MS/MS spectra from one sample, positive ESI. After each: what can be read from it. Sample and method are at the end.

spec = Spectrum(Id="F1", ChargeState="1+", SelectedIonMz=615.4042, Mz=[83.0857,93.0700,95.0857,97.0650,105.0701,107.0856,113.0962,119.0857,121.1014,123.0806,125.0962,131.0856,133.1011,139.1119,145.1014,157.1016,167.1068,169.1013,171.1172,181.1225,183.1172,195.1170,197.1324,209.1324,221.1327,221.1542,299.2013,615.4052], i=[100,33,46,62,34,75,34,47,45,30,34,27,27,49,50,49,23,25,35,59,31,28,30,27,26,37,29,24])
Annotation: The ion is C40H55O5+. This ion alone may not settle the call. RT 5.5 min.
Peaks:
  615.4052 C40H55O5+ (precursor)
  299.2013 C20H27O2+
  221.1542 C14H21O2+
  221.1327 C17H17+
  209.1324 C16H17+
  197.1324 C15H17+
  195.1170 C15H15+
  183.1172 C14H15+
  181.1225 C11H17O2+
  171.1172 C13H15+
  169.1013 C13H13+
  167.1068 C10H15O2+
  157.1016 C12H13+
  145.1014 C11H13+
  139.1119 C9H15O+
  133.1011 C10H13+
  131.0856 C10H11+
  125.0962 C8H13O+
  123.0806 C8H11O+
  121.1014 C9H13+
  119.0857 C9H11+
  113.0962 C7H13O+
  107.0856 C8H11+
  105.0701 C8H9+
  97.0650 C6H9O+
  95.0857 C7H11+
  93.0700 C7H9+
  83.0857 C6H11+

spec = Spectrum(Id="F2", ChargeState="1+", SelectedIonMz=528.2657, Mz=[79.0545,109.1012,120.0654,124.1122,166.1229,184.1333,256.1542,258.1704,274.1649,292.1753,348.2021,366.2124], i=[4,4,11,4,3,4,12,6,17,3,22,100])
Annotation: Best ion formula, uncertain: C22H42NO13+. RT 2.1 min.
Peaks:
  366.2124 C16H32NO8+ (C6H10O5 lost)
  348.2021 C16H30NO7+ (C6H12O6 lost)
  274.1649 C13H24NO5+
  258.1704 C13H24NO4+
  256.1542 C13H22NO4+
  184.1333 C10H18NO2+
  120.0654 C4H10NO3+

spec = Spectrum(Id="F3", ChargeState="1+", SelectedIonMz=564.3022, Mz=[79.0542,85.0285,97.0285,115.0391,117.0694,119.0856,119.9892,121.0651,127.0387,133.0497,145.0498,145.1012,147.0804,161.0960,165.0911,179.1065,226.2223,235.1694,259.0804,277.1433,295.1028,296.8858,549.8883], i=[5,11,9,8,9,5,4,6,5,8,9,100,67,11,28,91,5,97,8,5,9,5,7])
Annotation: C26H46NO12+; most likely C26H42O12 as [M+NH4]+. No structure assigned. RT 3.7 min.
Peaks:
  295.1028 C11H19O9+
  277.1433 C16H21O4+
  259.0804 C11H15O7+
  235.1694 C15H23O2+
  179.1065 C11H15O2+
  165.0911 C10H13O2+
  161.0960 C11H13O+
  147.0804 C10H11O+
  145.1012 C11H13+
  145.0498 C6H9O4+
  133.0497 C5H9O4+
  127.0387 C6H7O3+
  121.0651 C8H9O+
  119.0856 C9H11+
  117.0694 C9H9+
  115.0391 C5H7O3+
  97.0285 C5H5O2+
  85.0285 C4H5O2+
  79.0542 C6H7+

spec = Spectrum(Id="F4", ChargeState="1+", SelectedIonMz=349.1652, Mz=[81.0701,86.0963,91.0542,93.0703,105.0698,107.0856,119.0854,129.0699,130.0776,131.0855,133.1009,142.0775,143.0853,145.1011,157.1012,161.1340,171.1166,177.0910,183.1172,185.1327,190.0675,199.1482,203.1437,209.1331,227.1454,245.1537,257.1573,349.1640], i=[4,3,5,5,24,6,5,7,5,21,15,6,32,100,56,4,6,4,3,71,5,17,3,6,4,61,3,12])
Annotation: Best ion formula, uncertain: C19H25O6+. RT 3.1 min.
Peaks:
  349.1640 C19H25O6+ (precursor)
  245.1537 C16H21O2+ (C3H4O4 lost)
  209.1331 C16H17+ (C3H8O6 lost)
  199.1482 C15H19+ (C4H6O6 lost)
  185.1327 C14H17+ (C5H8O6 lost)
  171.1166 C13H15+ (C6H10O6 lost)
  157.1012 C12H13+ (C7H12O6 lost)
  145.1011 C11H13+
  143.0853 C11H11+
  133.1009 C10H13+
  131.0855 C10H11+
  129.0699 C10H9+
  119.0854 C9H11+
  107.0856 C8H11+
  105.0698 C8H9+
  93.0703 C7H9+
  91.0542 C7H7+
  81.0701 C6H9+

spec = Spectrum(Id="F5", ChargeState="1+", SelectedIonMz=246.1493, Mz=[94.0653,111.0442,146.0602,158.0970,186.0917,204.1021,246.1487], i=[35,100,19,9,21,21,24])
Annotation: C15H20NO2+; most likely C15H19NO2 as [M+H]+. No structure assigned. RT 4.8 min.
Peaks:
  246.1487 C15H20NO2+ (precursor)
  204.1021 C12H14NO2+ (C3H6 lost)
  186.0917 C12H12NO+ (C3H8O lost)
  158.0970 C11H12N+ (C4H8O2 lost)
  146.0602 C9H8NO+ (C6H12O lost)
  111.0442 C6H7O2+ (C9H13N lost)
  94.0653 C6H8N+ (C9H12O2 lost)

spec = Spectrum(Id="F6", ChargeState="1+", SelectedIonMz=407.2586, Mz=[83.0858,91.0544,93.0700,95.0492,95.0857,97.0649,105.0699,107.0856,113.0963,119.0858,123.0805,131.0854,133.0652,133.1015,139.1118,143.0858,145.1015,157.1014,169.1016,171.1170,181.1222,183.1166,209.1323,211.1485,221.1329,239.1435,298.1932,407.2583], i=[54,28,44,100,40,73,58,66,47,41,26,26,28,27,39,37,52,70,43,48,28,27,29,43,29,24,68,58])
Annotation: Best ion formula, uncertain: C27H35O3+. RT 5.2 min.
Peaks:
  407.2583 C27H35O3+ (precursor)
  298.1932 C20H26O2+•
  239.1435 C17H19O+ (C10H16O2 lost)
  221.1329 C17H17+ (C10H18O3 lost)
  211.1485 C16H19+ (C11H16O3 lost)
  209.1323 C16H17+ (C11H18O3 lost)
  183.1166 C14H15+
  181.1222 C11H17O2+
  171.1170 C13H15+
  169.1016 C13H13+
  157.1014 C12H13+
  145.1015 C11H13+
  143.0858 C11H11+
  139.1118 C9H15O+
  133.1015 C10H13+
  133.0652 C9H9O+
  131.0854 C10H11+
  123.0805 C8H11O+
  119.0858 C9H11+
  113.0963 C7H13O+
  107.0856 C8H11+
  105.0699 C8H9+
  97.0649 C6H9O+
  95.0857 C7H11+
  95.0492 C6H7O+
  93.0700 C7H9+
  91.0544 C7H7+
  83.0858 C6H11+

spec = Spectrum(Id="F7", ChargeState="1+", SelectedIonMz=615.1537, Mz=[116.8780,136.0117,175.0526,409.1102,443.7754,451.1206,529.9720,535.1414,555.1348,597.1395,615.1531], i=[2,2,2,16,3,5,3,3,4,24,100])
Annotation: C29H26F3N4O6S+ fits the precursor and fragments; [M+H]+ of C29H25F3N4O6S. Structure not assigned. RT 2.2 min.
Peaks:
  615.1531 C29H26F3N4O6S+ (precursor)
  597.1395 C29H24F3N4O5S+ (H2O lost)
  175.0526 C3H9F2N2O4+
  136.0117 C3HF3N3+

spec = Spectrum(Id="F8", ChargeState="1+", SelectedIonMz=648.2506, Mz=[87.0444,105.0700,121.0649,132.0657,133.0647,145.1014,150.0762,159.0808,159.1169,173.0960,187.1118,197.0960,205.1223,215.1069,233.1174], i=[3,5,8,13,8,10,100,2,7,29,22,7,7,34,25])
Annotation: The ion is best explained as C28H42NO16+. RT 2.9 min.
Peaks:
  233.1174 C14H17O3+
  215.1069 C14H15O2+
  205.1223 C13H17O2+
  197.0960 C14H13O+
  187.1118 C13H15O+
  173.0960 C12H13O+
  159.1169 C12H15+
  150.0762 C5H12NO4+
  145.1014 C11H13+
  133.0647 C9H9O+
  121.0649 C8H9O+
  105.0700 C8H9+

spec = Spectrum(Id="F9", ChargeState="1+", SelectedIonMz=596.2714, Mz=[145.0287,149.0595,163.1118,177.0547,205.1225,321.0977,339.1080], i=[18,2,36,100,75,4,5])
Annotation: C29H42NO12+; most likely C29H38O12 as [M+NH4]+. No structure assigned. RT 2.8 min.
Peaks:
  339.1080 C16H19O8+
  321.0977 C16H17O7+
  205.1225 C13H17O2+
  177.0547 C10H9O3+
  163.1118 C11H15O+
  145.0287 C9H5O2+

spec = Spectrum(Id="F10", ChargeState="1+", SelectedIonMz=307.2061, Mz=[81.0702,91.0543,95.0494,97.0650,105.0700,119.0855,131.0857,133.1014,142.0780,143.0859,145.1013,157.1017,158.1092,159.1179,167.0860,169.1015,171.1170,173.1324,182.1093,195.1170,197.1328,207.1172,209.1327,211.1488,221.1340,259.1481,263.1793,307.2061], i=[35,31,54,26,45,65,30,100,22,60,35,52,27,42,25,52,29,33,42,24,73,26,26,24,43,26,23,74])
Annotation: Best ion formula, uncertain: C22H27O+. RT 4.6 min.
Peaks:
  307.2061 C22H27O+ (precursor)
  263.1793 C20H23+ (C2H4O lost)
  259.1481 C20H19+ (C2H8O lost)
  211.1488 C16H19+ (C6H8O lost)
  209.1327 C16H17+ (C6H10O lost)
  207.1172 C16H15+ (C6H12O lost)
  197.1328 C15H17+ (C7H10O lost)
  195.1170 C15H15+ (C7H12O lost)
  182.1093 C14H14+•
  173.1324 C13H17+ (C9H10O lost)
  171.1170 C13H15+ (C9H12O lost)
  169.1015 C13H13+ (C9H14O lost)
  167.0860 C13H11+ (C9H16O lost)
  159.1179 C12H15+ (C10H12O lost)
  158.1092 C12H14+•
  157.1017 C12H13+ (C10H14O lost)
  145.1013 C11H13+ (C11H14O lost)
  143.0859 C11H11+ (C11H16O lost)
  142.0780 C11H10+•
  133.1014 C10H13+ (C12H14O lost)
  131.0857 C10H11+ (C12H16O lost)
  119.0855 C9H11+ (C13H16O lost)
  105.0700 C8H9+
  97.0650 C6H9O+
  95.0494 C6H7O+
  91.0543 C7H7+
  81.0702 C6H9+

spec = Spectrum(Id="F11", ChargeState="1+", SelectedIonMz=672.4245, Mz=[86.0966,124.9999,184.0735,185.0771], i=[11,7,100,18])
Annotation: The ion is C35H63NO9P+. RT 5.2 min.
Peaks:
  184.0735 C5H15NO4P+
  124.9999 C2H6O4P+
  86.0966 C5H12N+

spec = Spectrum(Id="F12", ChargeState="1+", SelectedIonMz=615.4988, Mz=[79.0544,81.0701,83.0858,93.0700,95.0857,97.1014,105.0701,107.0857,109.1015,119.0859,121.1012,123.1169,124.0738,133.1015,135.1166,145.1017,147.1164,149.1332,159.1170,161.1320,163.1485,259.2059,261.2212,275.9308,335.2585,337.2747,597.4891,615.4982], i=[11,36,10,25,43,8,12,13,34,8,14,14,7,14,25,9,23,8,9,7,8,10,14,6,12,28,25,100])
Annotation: C39H67O5+; most likely C39H66O5 as [M+H]+. No structure assigned. Class: Glycerolipids. RT 6.3 min.
Peaks:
  615.4982 C39H67O5+ (precursor)
  597.4891 C39H65O4+ (H2O lost)
  337.2747 C21H37O3+
  335.2585 C21H35O3+
  261.2212 C18H29O+
  259.2059 C18H27O+
  163.1485 C12H19+
  161.1320 C12H17+
  159.1170 C12H15+
  149.1332 C11H17+
  147.1164 C11H15+
  145.1017 C11H13+
  135.1166 C10H15+
  133.1015 C10H13+
  123.1169 C9H15+
  121.1012 C9H13+
  119.0859 C9H11+
  109.1015 C8H13+
  107.0857 C8H11+
  105.0701 C8H9+
  97.1014 C7H13+
  95.0857 C7H11+
  93.0700 C7H9+
  83.0858 C6H11+
  81.0701 C6H9+
  79.0544 C6H7+

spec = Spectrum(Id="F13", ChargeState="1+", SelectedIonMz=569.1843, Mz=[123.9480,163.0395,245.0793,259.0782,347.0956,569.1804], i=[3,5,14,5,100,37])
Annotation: C24H34NaO14+; most likely C24H34O14 as [M+Na]+. No structure assigned. RT 2.9 min.
Peaks:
  569.1804 C24H34NaO14+ (precursor)
  347.0956 C12H20NaO10+
  259.0782 C9H16NaO7+
  245.0793 C12H14NaO4+
  163.0395 C9H7O3+

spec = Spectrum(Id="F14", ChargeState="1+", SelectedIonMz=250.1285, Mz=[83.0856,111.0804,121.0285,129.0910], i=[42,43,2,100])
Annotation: C10H20NO6+; most likely C10H16O6 as [M+NH4]+. No structure assigned. RT 2.9 min.
Peaks:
  129.0910 C7H13O2+ (C3H7NO4 lost)
  111.0804 C7H11O+ (C3H9NO5 lost)
  83.0856 C6H11+ (C4H9NO6 lost)

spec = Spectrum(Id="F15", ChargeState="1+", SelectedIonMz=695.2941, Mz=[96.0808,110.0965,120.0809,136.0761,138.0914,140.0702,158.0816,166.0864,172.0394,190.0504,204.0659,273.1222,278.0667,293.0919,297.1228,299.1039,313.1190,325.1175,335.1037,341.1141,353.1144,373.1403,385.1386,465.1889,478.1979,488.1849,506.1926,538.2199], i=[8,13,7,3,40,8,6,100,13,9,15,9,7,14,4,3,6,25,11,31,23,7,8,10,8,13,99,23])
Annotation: C35H43N4O11+; most likely C35H42N4O11 as [M+H]+. No structure assigned. Class: Tetrapyrroles and derivatives. RT 2.8 min.
Peaks:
  538.2199 C28H32N3O8+ (C7H11NO3 lost)
  506.1926 C27H28N3O7+ (C8H15NO4 lost)
  488.1849 C32H26NO4+
  478.1979 C26H28N3O6+
  465.1889 C22H29N2O9+
  385.1386 C20H21N2O6+
  373.1403 C19H21N2O6+
  353.1144 C19H17N2O5+
  341.1141 C18H17N2O5+
  325.1175 C18H17N2O4+
  313.1190 C17H17N2O4+
  293.0919 C17H13N2O3+
  278.0667 C13H12NO6+
  204.0659 C11H10NO3+
  190.0504 C10H8NO3+
  172.0394 C10H6NO2+
  166.0864 C9H12NO2+
  158.0816 C7H12NO3+
  140.0702 C7H10NO2+
  138.0914 C8H12NO+
  120.0809 C8H10N+
  110.0965 C7H12N+
  96.0808 C6H10N+

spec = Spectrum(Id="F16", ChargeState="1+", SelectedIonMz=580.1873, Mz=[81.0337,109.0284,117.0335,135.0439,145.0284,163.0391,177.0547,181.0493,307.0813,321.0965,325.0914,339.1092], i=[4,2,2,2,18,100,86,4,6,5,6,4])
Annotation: C23H34NO16+; most likely C23H30O16 as [M+NH4]+. No structure assigned. This ion alone may not settle the call. RT 2.2 min.
Peaks:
  325.0914 C15H17O8+
  321.0965 C16H17O7+
  307.0813 C15H15O7+
  177.0547 C10H9O3+
  163.0391 C9H7O3+
  145.0284 C9H5O2+

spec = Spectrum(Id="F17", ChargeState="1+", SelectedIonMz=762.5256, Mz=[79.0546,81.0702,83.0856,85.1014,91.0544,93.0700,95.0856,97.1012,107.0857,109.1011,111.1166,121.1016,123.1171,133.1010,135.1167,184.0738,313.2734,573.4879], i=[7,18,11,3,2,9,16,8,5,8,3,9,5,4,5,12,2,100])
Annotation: Level 3: PG 34:3 | C40H73O10P | [M+NH4]+. RT 7.7 min.
Peaks:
  573.4879 C37H65O4+ (C3H12NO6P lost)
  135.1167 C10H15+
  133.1010 C10H13+
  123.1171 C9H15+
  121.1016 C9H13+
  109.1011 C8H13+
  107.0857 C8H11+
  97.1012 C7H13+
  95.0856 C7H11+
  93.0700 C7H9+
  83.0856 C6H11+
  81.0702 C6H9+
  79.0546 C6H7+

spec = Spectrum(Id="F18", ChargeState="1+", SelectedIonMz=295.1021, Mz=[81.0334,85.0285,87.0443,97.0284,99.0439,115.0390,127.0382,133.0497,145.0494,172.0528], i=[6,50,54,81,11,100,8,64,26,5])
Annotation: The ion is C11H19O9+. RT 3.2 min.
Peaks:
  145.0494 C6H9O4+ (C5H10O5 lost)
  133.0497 C5H9O4+ (C6H10O5 lost)
  127.0382 C6H7O3+ (C5H12O6 lost)
  115.0390 C5H7O3+ (C6H12O6 lost)
  99.0439 C5H7O2+ (C6H12O7 lost)
  97.0284 C5H5O2+ (C6H14O7 lost)
  87.0443 C4H7O2+
  85.0285 C4H5O2+
  81.0334 C5H5O+

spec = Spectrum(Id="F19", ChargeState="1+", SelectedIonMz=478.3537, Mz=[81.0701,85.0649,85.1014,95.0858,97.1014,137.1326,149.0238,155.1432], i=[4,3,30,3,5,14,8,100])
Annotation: The ion is C28H48NO5+. RT 5.8 min.
Peaks:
  155.1432 C10H19O+
  149.0238 C8H5O3+
  137.1326 C10H17+
  97.1014 C7H13+
  85.1014 C6H13+
  81.0701 C6H9+

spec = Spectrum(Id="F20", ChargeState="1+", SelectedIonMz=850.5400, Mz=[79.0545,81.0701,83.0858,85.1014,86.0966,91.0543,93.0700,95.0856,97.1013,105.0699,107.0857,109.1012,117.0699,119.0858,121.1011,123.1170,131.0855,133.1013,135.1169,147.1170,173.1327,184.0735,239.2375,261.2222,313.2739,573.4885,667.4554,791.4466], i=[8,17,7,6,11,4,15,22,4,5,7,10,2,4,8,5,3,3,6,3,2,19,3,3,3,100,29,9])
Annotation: C43H81NO13P+; most likely C43H77O13P as [M+NH4]+. No structure assigned. Class: Glycerophospholipids. RT 5.3 min.
Peaks:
  573.4885 C37H65O4+
  184.0735 C5H15NO4P+
  135.1169 C10H15+
  123.1170 C9H15+
  121.1011 C9H13+
  109.1012 C8H13+
  107.0857 C8H11+
  105.0699 C8H9+
  97.1013 C7H13+
  95.0856 C7H11+
  93.0700 C7H9+
  85.1014 C6H13+
  83.0858 C6H11+
  81.0701 C6H9+
  79.0545 C6H7+

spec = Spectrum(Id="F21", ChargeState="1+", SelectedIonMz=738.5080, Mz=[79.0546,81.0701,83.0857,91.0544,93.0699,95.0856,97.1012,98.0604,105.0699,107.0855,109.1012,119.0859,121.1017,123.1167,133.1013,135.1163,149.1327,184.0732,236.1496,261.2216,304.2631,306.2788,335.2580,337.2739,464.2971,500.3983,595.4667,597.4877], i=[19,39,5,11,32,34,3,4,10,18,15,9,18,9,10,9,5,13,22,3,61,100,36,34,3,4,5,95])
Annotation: The ion is C41H73NO8P+. RT 5.4 min.
Peaks:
  597.4877 C39H65O4+ (C2H8NO4P lost)
  337.2739 C21H37O3+
  335.2580 C21H35O3+
  306.2788 C20H36NO+
  304.2631 C20H34NO+
  236.1496 C10H22NO5+
  184.0732 C5H15NO4P+
  149.1327 C11H17+
  135.1163 C10H15+
  133.1013 C10H13+
  123.1167 C9H15+
  121.1017 C9H13+
  119.0859 C9H11+
  109.1012 C8H13+
  107.0855 C8H11+
  105.0699 C8H9+
  98.0604 C5H8NO+
  95.0856 C7H11+
  93.0699 C7H9+
  91.0544 C7H7+
  83.0857 C6H11+
  81.0701 C6H9+
  79.0546 C6H7+

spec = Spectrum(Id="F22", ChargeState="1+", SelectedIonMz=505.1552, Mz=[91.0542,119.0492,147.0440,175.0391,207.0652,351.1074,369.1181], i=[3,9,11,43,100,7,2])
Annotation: The ion is C21H29O14+. Class: Fatty Acyls. RT 2.1 min.
Peaks:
  351.1074 C17H19O8+ (C4H10O6 lost)
  207.0652 C11H11O4+
  175.0391 C10H7O3+
  147.0440 C9H7O2+
  119.0492 C8H7O+

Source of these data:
Source: Cucumis melo
Mass spectrometer: Q Exactive
Run details: treatment: Bacillus FZB42; material: leaf 2
Title: bacterized plants
Tags: Bacterized plants
Repository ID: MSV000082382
